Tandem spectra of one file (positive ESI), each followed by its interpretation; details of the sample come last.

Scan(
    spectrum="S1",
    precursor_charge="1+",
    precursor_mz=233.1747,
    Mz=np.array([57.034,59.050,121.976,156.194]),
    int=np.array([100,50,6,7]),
    ann=["C3H5O+ (loss of C9H20O3)","C3H7O+ (loss of C9H18O3)","",""]
)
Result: Ion formula C12H25O4+; adduct and structure open. It comes off at 302 s. CE 35.
Structure candidates, most likely first: Tetrapropylene glycol, CC(O)COC(C)COC(C)COC(C)CO as [M+H-H2O]+ (6%) | 3-[3-(3-prop-2-enoxypropoxy)propoxy]propan-1-ol, C=CCOCCCOCCCOCCCO as [M+H]+ (6%) | CC=COC(C)COCC(C)OCC(C)O as [M+H]+ (in silico) (4%) | other (84%)

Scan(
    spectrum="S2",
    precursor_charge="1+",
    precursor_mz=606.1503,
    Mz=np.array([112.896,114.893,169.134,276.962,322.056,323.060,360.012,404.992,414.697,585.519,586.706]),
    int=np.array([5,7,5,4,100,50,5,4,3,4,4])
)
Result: Not annotated. It comes off at 302 s. CE 35.

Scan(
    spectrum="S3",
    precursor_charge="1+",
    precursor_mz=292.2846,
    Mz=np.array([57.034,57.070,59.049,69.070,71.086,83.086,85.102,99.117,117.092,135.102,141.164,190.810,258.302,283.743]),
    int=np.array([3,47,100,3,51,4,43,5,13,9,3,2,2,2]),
    ann=["","C4H9+","C3H7O+","","C5H11+","","C6H13+","C7H15+ (loss of C9H23NO3)","C6H13O2+ (loss of C10H25NO)","C6H15O3+ (loss of C10H23N)","","","",""]
)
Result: Ion C16H38NO3+, likely [M+NH4]+ of C16H34O3; structure open. It comes off at 303 s. CE 35.

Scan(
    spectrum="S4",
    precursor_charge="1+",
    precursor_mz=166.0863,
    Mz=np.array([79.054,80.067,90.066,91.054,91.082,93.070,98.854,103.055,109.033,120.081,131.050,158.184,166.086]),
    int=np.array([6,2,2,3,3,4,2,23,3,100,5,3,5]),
    ann=["C6H7+ (loss of C3H5NO2)","","","C7H7+ (loss of C2H5NO2)","","C7H9+ (loss of C2H3NO2)","","C8H7+ (loss of CH5NO2)","","C8H10N+ (loss of CH2O2)","C9H7O+ (loss of H2O + NH3)","","C9H12NO2+ precursor"]
)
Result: Putatively Phenylalanine (C9H11NO2, [M+H]+): NC(Cc1ccccc1)C(=O)O. It comes off at 303 s. CE 35.

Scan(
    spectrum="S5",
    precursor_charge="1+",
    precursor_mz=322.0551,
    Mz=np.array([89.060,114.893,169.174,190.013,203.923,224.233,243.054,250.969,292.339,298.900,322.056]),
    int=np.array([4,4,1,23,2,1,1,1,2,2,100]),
    ann=["C4H9O2+","","","C5H5KN5O+ (loss of C5H8O4)","","","","","","","C10H13KN5O5+ precursor"]
)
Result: Ion C10H13KN5O5+, likely [M+K]+ of C10H13N5O5; structure open. Another ion of the same compound would help confirm this. It comes off at 303 s. CE 35.

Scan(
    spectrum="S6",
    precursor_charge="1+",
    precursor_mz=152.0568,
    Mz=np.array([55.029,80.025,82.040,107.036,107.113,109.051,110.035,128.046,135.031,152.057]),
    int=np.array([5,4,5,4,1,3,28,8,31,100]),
    ann=["C2H3N2+ (loss of C3H3N3O)","C3H2N3+ (loss of C2H4N2O)","C3H4N3+ (loss of C2H2N2O)","C4H3N4+ (loss of CH3NO)","","C4H5N4+ (loss of HNCO)","C4H4N3O+ (loss of CH2N2)","","C5H3N4O+ (loss of NH3)","C5H6N5O+ precursor"]
)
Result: Ion formula C5H6N5O+; adduct and structure open. Likely class: Imidazopyrimidines. It comes off at 303 s. CE 35.

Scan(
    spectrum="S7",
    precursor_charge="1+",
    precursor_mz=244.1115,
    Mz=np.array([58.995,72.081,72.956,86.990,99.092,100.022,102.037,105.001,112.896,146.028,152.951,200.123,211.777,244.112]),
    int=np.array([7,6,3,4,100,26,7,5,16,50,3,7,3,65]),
    ann=["C2H3S+ (loss of C8H15N3O2)","C4H10N+ (loss of C6H8N2O2S)","","","C5H11N2+ (loss of C5H7NO2S)","C4H6NS+ (loss of C6H12N2O2)","C4H8NS+ (loss of C6H10N2O2)","C3H5O2S+ (loss of C7H13N3)","","C5H8NO2S+ (loss of C5H10N2)","","C9H18N3S+ (loss of CO2)","","C10H18N3O2S+ precursor"]
)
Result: Best ion formula, uncertain: C10H18N3O2S+. It comes off at 304 s. CE 35.

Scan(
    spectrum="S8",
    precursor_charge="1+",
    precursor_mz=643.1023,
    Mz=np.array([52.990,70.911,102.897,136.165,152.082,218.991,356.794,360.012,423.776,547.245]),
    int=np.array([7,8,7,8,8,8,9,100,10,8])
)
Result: Unknown. It comes off at 304 s. CE 35.

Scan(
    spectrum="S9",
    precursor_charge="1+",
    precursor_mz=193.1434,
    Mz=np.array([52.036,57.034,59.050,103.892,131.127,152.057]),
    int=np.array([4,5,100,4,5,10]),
    ann=["","C3H5O+ (loss of C6H16O3)","C3H7O+ (loss of C6H14O3)","","",""]
)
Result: Ion C9H21O4+, likely [M+H]+ of C9H20O4; structure open. Likely class: Organooxygen compounds. It comes off at 304 s. CE 35.
Structure candidates for C9H20O4 [M+H]+, most likely first: 2-[2-(2-hydroxypropoxy)propoxy]propan-1-ol, CC(O)COC(C)COC(C)CO (15%) | 3-[3-(3-hydroxypropoxy)propoxy]propan-1-ol, OCCCOCCCOCCCO (4%) | other (81%)

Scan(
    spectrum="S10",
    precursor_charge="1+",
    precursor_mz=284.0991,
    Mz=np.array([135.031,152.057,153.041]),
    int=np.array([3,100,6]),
    ann=["","C5H6N5O+ (loss of C5H8O4)","C5H5N4O2+ (loss of C5H9NO3)"]
)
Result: Ion C10H14N5O5+, likely [M+H]+ of C10H13N5O5; structure open. Likely class: Purine nucleosides. It comes off at 305 s. CE 35.
Structure candidates for C10H13N5O5 [M+H]+, most likely first: Guanosine, Nc1nc2c(ncn2C2OC(CO)C(O)C2O)c(=O)[nH]1 (43%) | other (57%)

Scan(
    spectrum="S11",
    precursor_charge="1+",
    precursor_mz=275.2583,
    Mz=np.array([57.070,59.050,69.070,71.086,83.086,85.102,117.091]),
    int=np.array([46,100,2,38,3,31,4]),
    ann=["C4H9+","C3H7O+","","C5H11+","","C6H13+ (loss of C10H22O3)",""]
)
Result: Ion C16H35O3+, likely [M+H]+ of C16H34O3; structure open. It comes off at 305 s. CE 35.
Structure candidates for C16H34O3 [M+H]+, most likely first: 1-(1-decoxypropan-2-yloxy)propan-2-ol, CCCCCCCCCCOCC(C)OCC(C)O (11%) | CC(C)CCCC(C)CCOCC(C)OCC(C)O (in silico) (8%) | other (81%)

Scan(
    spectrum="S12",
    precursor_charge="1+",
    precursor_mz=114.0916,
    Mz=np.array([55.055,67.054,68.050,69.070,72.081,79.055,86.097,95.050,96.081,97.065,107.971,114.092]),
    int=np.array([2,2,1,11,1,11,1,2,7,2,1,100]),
    ann=["C4H7+ (loss of C2H5NO)","C5H7+ (loss of CH5NO)","C4H6N+ (loss of C2H6O)","C5H9+ (loss of CH3NO)","C4H10N+ (loss of C2H2O)","C6H7+ (loss of H2O + NH3)","C5H12N+ (loss of CO)","","C6H10N+ (loss of H2O)","C6H9O+ (loss of NH3)","","C6H12NO+ precursor"]
)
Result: Ion formula C6H12NO+; adduct and structure open. It comes off at 307 s. CE 35.

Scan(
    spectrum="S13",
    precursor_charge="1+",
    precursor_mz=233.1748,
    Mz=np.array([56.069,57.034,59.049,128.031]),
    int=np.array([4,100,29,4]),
    ann=["","C3H5O+ (loss of C9H20O3)","C3H7O+ (loss of C9H18O3)",""]
)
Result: Ion formula C12H25O4+; adduct and structure open. It comes off at 307 s. CE 35.

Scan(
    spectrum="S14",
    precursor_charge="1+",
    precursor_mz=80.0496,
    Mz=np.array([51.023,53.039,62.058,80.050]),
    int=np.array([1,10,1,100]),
    ann=["C4H3+ (loss of CH3N)","C4H5+ (loss of HCN)","","C5H6N+ precursor"]
)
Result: Ion formula C5H6N+; adduct and structure open. It comes off at 307 s. CE 35.

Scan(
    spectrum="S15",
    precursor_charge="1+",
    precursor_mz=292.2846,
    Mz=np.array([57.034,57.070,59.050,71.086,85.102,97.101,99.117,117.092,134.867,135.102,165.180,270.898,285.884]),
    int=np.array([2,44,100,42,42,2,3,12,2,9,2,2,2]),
    ann=["","C4H9+","C3H7O+","C5H11+","C6H13+","","","C6H13O2+ (loss of C10H25NO)","","C6H15O3+ (loss of C10H23N)","","",""]
)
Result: Ion C16H38NO3+, likely [M+NH4]+ of C16H34O3; structure open. It comes off at 307 s. CE 35.

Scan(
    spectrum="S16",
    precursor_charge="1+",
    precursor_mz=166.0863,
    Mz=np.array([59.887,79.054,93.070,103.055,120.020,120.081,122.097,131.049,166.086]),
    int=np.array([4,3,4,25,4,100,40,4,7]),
    ann=["","C6H7+ (loss of C3H5NO2)","C7H9+ (loss of C2H3NO2)","C8H7+ (loss of CH5NO2)","","C8H10N+ (loss of CH2O2)","","C9H7O+ (loss of H2O + NH3)","C9H12NO2+ precursor"]
)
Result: Level 3: C9H11NO2 | [M+H]+ | Phenylalanine or isomer | NC(Cc1ccccc1)C(=O)O. It comes off at 308 s. CE 35.

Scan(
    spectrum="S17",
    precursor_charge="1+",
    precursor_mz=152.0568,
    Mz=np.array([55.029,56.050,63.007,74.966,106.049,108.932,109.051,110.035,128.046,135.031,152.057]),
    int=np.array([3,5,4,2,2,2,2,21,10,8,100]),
    ann=["C2H3N2+ (loss of C3H3N3O)","C3H6N+ (loss of C2N4O)","","","","","C4H5N4+ (loss of HNCO)","C4H4N3O+ (loss of CH2N2)","","C5H3N4O+ (loss of NH3)","C5H6N5O+ precursor"]
)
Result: Ion formula C5H6N5O+; adduct and structure open. It comes off at 309 s. CE 35.

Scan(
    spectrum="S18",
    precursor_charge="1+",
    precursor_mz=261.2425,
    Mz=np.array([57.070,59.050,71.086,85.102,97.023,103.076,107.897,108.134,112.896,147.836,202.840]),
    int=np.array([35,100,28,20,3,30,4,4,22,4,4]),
    ann=["C4H9+","C3H7O+","C5H11+ (loss of C10H22O3)","C6H13+ (loss of C9H20O3)","","C5H11O2+ (loss of C10H22O)","","","","",""]
)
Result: Ion C15H33O3+, likely [M+H]+ of C15H32O3; structure open. Likely class: Organooxygen compounds. It comes off at 309 s. CE 35.
Structure candidates for C15H32O3 [M+H]+, most likely first: 1-[2-(2-methoxyethoxy)ethoxy]decane, CCCCCCCCCCOCCOCCOC (45%) | other (55%)

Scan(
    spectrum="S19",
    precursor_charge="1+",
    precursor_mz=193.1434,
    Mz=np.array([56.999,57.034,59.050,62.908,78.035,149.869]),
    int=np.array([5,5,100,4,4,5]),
    ann=["","C3H5O+ (loss of C6H16O3)","C3H7O+ (loss of C6H14O3)","","",""]
)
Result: Ion formula C9H21O4+; adduct and structure open. It comes off at 309 s. CE 35.
Structure candidates for C9H20O4 [M+H]+, most likely first: 2-[2-(2-hydroxypropoxy)propoxy]propan-1-ol, CC(O)COC(C)COC(C)CO (26%) | CC(CO)OCCCOCCCO (in silico) (4%) | CCOCCC(OCC)OCCO (in silico) (3%) | other (67%)

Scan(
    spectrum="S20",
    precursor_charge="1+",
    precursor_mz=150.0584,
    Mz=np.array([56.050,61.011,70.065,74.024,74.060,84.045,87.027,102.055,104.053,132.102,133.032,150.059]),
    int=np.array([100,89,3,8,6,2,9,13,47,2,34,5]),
    ann=["C3H6N+ (loss of C2H6O2S)","C2H5S+ (loss of C3H7NO2)","","C2H4NO2+ (loss of C3H8S)","C3H8NO+ (loss of C2H4OS)","C4H6NO+ (loss of CH6OS)","C4H7S+ (loss of CH5NO2)","C4H8NO2+ (loss of CH4S)","C4H10NS+ (loss of CH2O2)","","C5H9O2S+ (loss of NH3)","C5H12NO2S+ precursor"]
)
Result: Methionine, C5H11NO2S, [M+H]+, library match (level 2). SMILES CSCCC(N)C(=O)O. Belongs to Carboxylic acids and derivatives. It comes off at 309 s. CE 35.

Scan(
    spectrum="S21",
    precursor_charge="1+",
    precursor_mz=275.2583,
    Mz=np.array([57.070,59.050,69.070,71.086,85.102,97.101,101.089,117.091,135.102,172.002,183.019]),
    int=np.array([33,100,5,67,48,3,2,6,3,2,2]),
    ann=["C4H9+","C3H7O+","C5H9+","C5H11+","C6H13+ (loss of C10H22O3)","","","C6H13O2+ (loss of C10H22O)","","",""]
)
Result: Ion C16H35O3+, likely [M+H]+ of C16H34O3; structure open. It comes off at 310 s. CE 35.
Structure candidates for C16H34O3 [M+H]+, most likely first: 1-(1-decoxypropan-2-yloxy)propan-2-ol, CCCCCCCCCCOCC(C)OCC(C)O (11%) | CC(C)CCCC(C)CCOCC(C)OCC(C)O (in silico) (8%) | other (81%)

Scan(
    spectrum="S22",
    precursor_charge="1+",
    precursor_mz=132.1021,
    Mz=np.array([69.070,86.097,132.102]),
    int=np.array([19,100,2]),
    ann=["C5H9+ (loss of CH5NO2)","C5H12N+ (loss of CH2O2)","C6H14NO2+ precursor"]
)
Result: Ion C6H14NO2+, likely [M+H]+ of C6H13NO2; structure open. It comes off at 310 s. CE 35.
Structure candidates for C6H13NO2 [M+H]+, most likely first: Isoleucine, CCC(C)C(N)C(=O)O (37%) | Leucine, CC(C)CC(N)C(=O)O (7%) | Norleucine, CCCCC(N)C(=O)O (6%) | other (50%)

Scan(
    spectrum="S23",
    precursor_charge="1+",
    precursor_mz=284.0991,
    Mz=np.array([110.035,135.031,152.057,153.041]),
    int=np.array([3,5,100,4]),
    ann=["","C5H3N4O+ (loss of C5H11NO4)","C5H6N5O+ (loss of C5H8O4)","C5H5N4O2+ (loss of C5H9NO3)"]
)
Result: Ion C10H14N5O5+, likely [M+H]+ of C10H13N5O5; structure open. Likely class: Purine nucleosides. It comes off at 311 s. CE 35.
Structure candidates for C10H13N5O5 [M+H]+, most likely first: Guanosine, Nc1nc2c(ncn2C2OC(CO)C(O)C2O)c(=O)[nH]1 (43%) | other (57%)

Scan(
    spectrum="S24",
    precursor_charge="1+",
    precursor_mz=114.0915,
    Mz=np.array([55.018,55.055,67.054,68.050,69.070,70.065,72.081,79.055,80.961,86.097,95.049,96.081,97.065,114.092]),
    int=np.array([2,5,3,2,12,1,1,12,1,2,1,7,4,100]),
    ann=["C3H3O+ (loss of C3H9N)","C4H7+ (loss of C2H5NO)","C5H7+ (loss of CH5NO)","C4H6N+ (loss of C2H6O)","C5H9+ (loss of CH3NO)","C4H8N+ (loss of C2H4O)","C4H10N+ (loss of C2H2O)","C6H7+ (loss of H2O + NH3)","","C5H12N+ (loss of CO)","","C6H10N+ (loss of H2O)","C6H9O+ (loss of NH3)","C6H12NO+ precursor"]
)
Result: Ion formula C6H12NO+; adduct and structure open. It comes off at 311 s. CE 35.

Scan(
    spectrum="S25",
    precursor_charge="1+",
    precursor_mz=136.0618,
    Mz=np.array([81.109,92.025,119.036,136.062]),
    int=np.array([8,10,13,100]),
    ann=["","C4H2N3+ (loss of CH4N2)","C5H3N4+ (loss of NH3)","C5H6N5+ precursor"]
)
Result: Ion formula C5H6N5+; adduct and structure open. It comes off at 312 s. CE 35.

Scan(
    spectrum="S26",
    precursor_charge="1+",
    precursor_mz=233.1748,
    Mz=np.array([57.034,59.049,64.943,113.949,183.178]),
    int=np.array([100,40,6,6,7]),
    ann=["C3H5O+ (loss of C9H20O3)","C3H7O+ (loss of C9H18O3)","","",""]
)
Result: Ion formula C12H25O4+; adduct and structure open. It comes off at 313 s. CE 35.
Structure candidates, most likely first: 3-[3-(3-prop-2-enoxypropoxy)propoxy]propan-1-ol, C=CCOCCCOCCCOCCCO as [M+H]+ (8%) | Tetrapropylene glycol, CC(O)COC(C)COC(C)COC(C)CO as [M+H-H2O]+ (7%) | CC=COC(C)COCC(C)OCC(C)O as [M+H]+ (in silico) (4%) | other (81%)

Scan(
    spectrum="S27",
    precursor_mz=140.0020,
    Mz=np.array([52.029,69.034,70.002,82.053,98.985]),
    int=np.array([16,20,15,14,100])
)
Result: Not annotated. It comes off at 313 s. CE 35.

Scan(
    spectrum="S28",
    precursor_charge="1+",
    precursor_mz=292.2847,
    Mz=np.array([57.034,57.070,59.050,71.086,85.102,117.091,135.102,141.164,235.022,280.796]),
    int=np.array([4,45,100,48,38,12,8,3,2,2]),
    ann=["","C4H9+","C3H7O+","C5H11+","C6H13+","C6H13O2+ (loss of C10H25NO)","C6H15O3+ (loss of C10H23N)","","",""]
)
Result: Ion C16H38NO3+, likely [M+NH4]+ of C16H34O3; structure open. It comes off at 313 s. CE 35.

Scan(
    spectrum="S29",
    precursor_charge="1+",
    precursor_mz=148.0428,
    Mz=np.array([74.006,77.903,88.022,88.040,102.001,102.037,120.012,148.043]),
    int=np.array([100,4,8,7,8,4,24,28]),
    ann=["C2H4NS+ (loss of C3H6O2)","","C3H6NS+ (loss of C2H4O2)","C3H6NO2+ (loss of C2H4S)","C3H4NOS+ (loss of C2H6O)","","C3H6NO2S+ (loss of C2H4)","C5H10NO2S+ precursor"]
)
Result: Ion formula C5H10NO2S+; adduct and structure open. Likely class: Carboxylic acids and derivatives. It comes off at 313 s. CE 35.

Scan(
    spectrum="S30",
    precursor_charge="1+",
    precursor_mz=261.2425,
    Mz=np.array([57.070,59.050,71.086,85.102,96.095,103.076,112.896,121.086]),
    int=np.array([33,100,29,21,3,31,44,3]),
    ann=["C4H9+","C3H7O+","C5H11+ (loss of C10H22O3)","C6H13+ (loss of C9H20O3)","","C5H11O2+ (loss of C10H22O)","",""]
)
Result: Ion C15H33O3+, likely [M+H]+ of C15H32O3; structure open. It comes off at 314 s. CE 35.
Structure candidates for C15H32O3 [M+H]+, most likely first: 1-[2-(2-methoxyethoxy)ethoxy]decane, CCCCCCCCCCOCCOCCOC (45%) | other (55%)

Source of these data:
Species: Vibrio cholerae
Mass spectrometer: Thermo Fusion Orbitrap
Strain: N16961 background
Material: bacterial cells
Method: hilic pos
Run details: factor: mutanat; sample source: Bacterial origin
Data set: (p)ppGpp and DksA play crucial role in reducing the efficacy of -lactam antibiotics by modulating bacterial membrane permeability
